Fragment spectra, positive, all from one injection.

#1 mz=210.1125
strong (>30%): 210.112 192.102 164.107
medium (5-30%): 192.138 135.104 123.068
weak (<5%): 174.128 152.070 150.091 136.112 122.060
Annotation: Ion C11H16NO3+, likely [M+H]+ of C11H15NO3; structure open. Confidence 0.93. tR 2.7 min.
Assigned peaks: m/z 210.112 C11H16NO3+ (precursor); m/z 192.102 C11H14NO2+ (loss of H2O); m/z 164.107 C10H14NO+ (loss of CH2O2); m/z 122.060 C7H8NO+ (loss of C4H8O2)

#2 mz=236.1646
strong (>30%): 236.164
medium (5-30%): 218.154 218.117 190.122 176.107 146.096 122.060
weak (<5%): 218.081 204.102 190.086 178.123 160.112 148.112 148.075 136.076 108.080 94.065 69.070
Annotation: Composition C14H22NO2+; not identified further. Confidence 0.93. tR 2.7 min.
Assigned peaks: m/z 236.164 C14H22NO2+ (precursor); m/z 218.154 C14H20NO+ (loss of H2O); m/z 190.122 C12H16NO+ (loss of C2H6O); m/z 178.123 C11H16NO+ (loss of C3H6O); m/z 176.107 C11H14NO+ (loss of C3H8O); m/z 160.112 C11H14N+ (loss of C3H8O2); m/z 148.112 C10H14N+ (loss of C4H8O2); m/z 148.075 C9H10NO+ (loss of C5H12O); m/z 146.096 C10H12N+ (loss of C4H10O2); m/z 136.076 C8H10NO+; m/z 122.060 C7H8NO+; m/z 108.080 C7H10N+; m/z 94.065 C6H8N+; m/z 69.070 C5H9+

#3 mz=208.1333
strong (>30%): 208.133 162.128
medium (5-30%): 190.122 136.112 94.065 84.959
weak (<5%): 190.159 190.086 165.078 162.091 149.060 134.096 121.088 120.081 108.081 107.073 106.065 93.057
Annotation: Composition C12H18NO2+; not identified further. Confidence 1.00. tR 2.7 min.
Assigned peaks: m/z 208.133 C12H18NO2+ (precursor); m/z 190.122 C12H16NO+ (loss of H2O); m/z 162.128 C11H16N+ (loss of CH2O2); m/z 149.060 C9H9O2+ (loss of C3H9N); m/z 136.112 C9H14N+ (loss of C3H4O2); m/z 134.096 C9H12N+ (loss of C3H6O2); m/z 120.081 C8H10N+ (loss of C4H8O2); m/z 108.081 C7H10N+; m/z 106.065 C7H8N+; m/z 94.065 C6H8N+

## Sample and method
MS platform: Orbitrap Fusion Lumos
Preparation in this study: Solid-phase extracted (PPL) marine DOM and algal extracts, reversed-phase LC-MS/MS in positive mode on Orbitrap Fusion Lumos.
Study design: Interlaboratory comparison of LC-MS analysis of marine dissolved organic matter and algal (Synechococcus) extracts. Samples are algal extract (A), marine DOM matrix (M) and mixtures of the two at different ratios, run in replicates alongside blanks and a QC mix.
Run details: method: positive mode, MS2, Orbitrap Fusion Lumos; material: algal extract
Title: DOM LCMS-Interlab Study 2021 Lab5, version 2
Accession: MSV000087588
